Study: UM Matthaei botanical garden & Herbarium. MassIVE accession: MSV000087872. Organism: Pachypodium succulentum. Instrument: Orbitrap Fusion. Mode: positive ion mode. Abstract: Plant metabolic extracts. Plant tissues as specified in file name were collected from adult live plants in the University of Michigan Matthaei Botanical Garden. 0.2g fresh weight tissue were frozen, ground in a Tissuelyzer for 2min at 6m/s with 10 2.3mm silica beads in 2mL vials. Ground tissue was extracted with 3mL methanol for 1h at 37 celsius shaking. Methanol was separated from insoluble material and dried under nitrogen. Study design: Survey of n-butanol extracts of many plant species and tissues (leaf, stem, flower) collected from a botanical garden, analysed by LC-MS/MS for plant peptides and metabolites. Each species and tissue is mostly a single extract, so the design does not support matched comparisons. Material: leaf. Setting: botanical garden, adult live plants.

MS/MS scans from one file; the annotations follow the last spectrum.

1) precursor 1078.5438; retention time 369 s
{"mz": 113.060, "i": 10000} C6H9O2+
{"mz": 97.065, "i": 7041} C6H9O+
{"mz": 145.049, "i": 6875} C6H9O4+
{"mz": 325.113, "i": 6401} C12H21O10+
{"mz": 95.050, "i": 3691} C6H7O+
{"mz": 163.060, "i": 3440} C6H11O5+
{"mz": 333.206, "i": 3384} C20H29O4+
{"mz": 131.070, "i": 3127} C6H11O3+
{"mz": 85.029, "i": 3022} C4H5O2+
{"mz": 115.076, "i": 2314} C6H11O2+
{"mz": 127.039, "i": 1677} C6H7O3+
{"mz": 257.102, "i": 1467} C12H17O6+
{"mz": 145.086, "i": 1393} C7H13O3+
{"mz": 477.285, "i": 1313} C27H41O7+
{"mz": 275.112, "i": 1139} C12H19O7+
{"mz": 239.091, "i": 1045} C12H15O5+
{"mz": 315.196, "i": 736} C20H27O3+
{"mz": 293.124, "i": 665} C12H21O8+
2) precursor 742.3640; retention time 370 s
{"mz": 97.065, "i": 10000} C6H9O+
{"mz": 127.039, "i": 4614} C6H7O3+
{"mz": 145.050, "i": 3706} C6H9O4+
{"mz": 85.029, "i": 2883} C4H5O2+
{"mz": 361.112, "i": 2595} C15H21O10+
{"mz": 231.050, "i": 2124} C9H11O7+
{"mz": 105.019, "i": 1544} C3H5O4+
{"mz": 159.029, "i": 1483} C6H7O5+
{"mz": 109.029, "i": 1107} C6H5O2+
{"mz": 97.029, "i": 1018} C5H5O2+
{"mz": 221.081, "i": 890} C12H13O4+
{"mz": 95.050, "i": 828} C6H7O+
{"mz": 113.060, "i": 766} C6H9O2+
{"mz": 69.034, "i": 644} C4H5O+
{"mz": 239.091, "i": 635} C12H15O5+
{"mz": 167.071, "i": 629} C9H11O3+
{"mz": 343.100, "i": 609}
{"mz": 79.055, "i": 457} C6H7+
3) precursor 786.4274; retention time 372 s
{"mz": 113.060, "i": 10000} C6H9O2+
{"mz": 97.065, "i": 4492} C6H9O+
{"mz": 333.206, "i": 2257} C20H29O4+
{"mz": 95.050, "i": 1937} C6H7O+
{"mz": 69.034, "i": 1935} C4H5O+
{"mz": 184.073, "i": 1014} C9H12O4+•
{"mz": 225.112, "i": 1006} C12H17O4+
{"mz": 315.195, "i": 852} C20H27O3+
{"mz": 145.086, "i": 792} C7H13O3+
{"mz": 145.050, "i": 756} C6H9O4+
{"mz": 85.029, "i": 715} C4H5O2+
{"mz": 275.112, "i": 401} C12H19O7+
{"mz": 477.286, "i": 364}
{"mz": 115.076, "i": 338}
4) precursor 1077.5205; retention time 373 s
{"mz": 1077.523, "i": 10000} precursor
{"mz": 113.060, "i": 1312} C6H9O2+
{"mz": 97.065, "i": 1000} C6H9O+
{"mz": 95.050, "i": 563} C6H7O+
{"mz": 145.087, "i": 369} C7H13O3+
{"mz": 333.208, "i": 253} C20H29O4+
{"mz": 589.248, "i": 213}
{"mz": 334.211, "i": 208}
{"mz": 131.070, "i": 208} C6H11O3+
{"mz": 114.063, "i": 146}
{"mz": 85.029, "i": 145} C4H5O2+
{"mz": 145.050, "i": 137} C6H9O4+
{"mz": 506.823, "i": 131}
{"mz": 240.895, "i": 117}
{"mz": 98.069, "i": 115}
{"mz": 238.809, "i": 109}
5) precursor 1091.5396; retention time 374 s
{"mz": 1091.539, "i": 10000} precursor
{"mz": 113.060, "i": 1949} C6H9O2+
{"mz": 97.065, "i": 1422} C6H9O+
{"mz": 95.050, "i": 616} C6H7O+
{"mz": 145.086, "i": 396} C7H13O3+
{"mz": 114.063, "i": 324}
{"mz": 225.113, "i": 323} C12H17O4+
{"mz": 98.069, "i": 192}
{"mz": 145.050, "i": 190} C6H9O4+
{"mz": 329.121, "i": 182} C13H22NaO8+
{"mz": 85.029, "i": 161} C4H5O2+
{"mz": 275.113, "i": 135} C12H19O7+
{"mz": 131.070, "i": 109} C6H11O3+
{"mz": 325.113, "i": 105} C12H21O10+
{"mz": 785.405, "i": 89}
{"mz": 146.089, "i": 86}
{"mz": 79.055, "i": 81} C6H7+
{"mz": 96.053, "i": 76}

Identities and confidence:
1 (1078.5438): C51H84NO23+; most likely C51H80O23 as [M+NH4]+. No structure assigned. Confidence 0.99.
2 (742.3640): C36H56NO15+; most likely C36H52O15 as [M+NH4]+. No structure assigned. Confidence 0.99.
3 (786.4274): C39H64NO15+; most likely C39H60O15 as [M+NH4]+. No structure assigned.
4 (1077.5205): C53H82NaO21+; most likely C53H82O21 as [M+Na]+. No structure assigned. This ion alone may not settle the call. Confidence 0.92.
5 (1091.5396): C54H84NaO21+; most likely C54H84O21 as [M+Na]+. No structure assigned. Class: Organooxygen compounds. This ion alone may not settle the call.
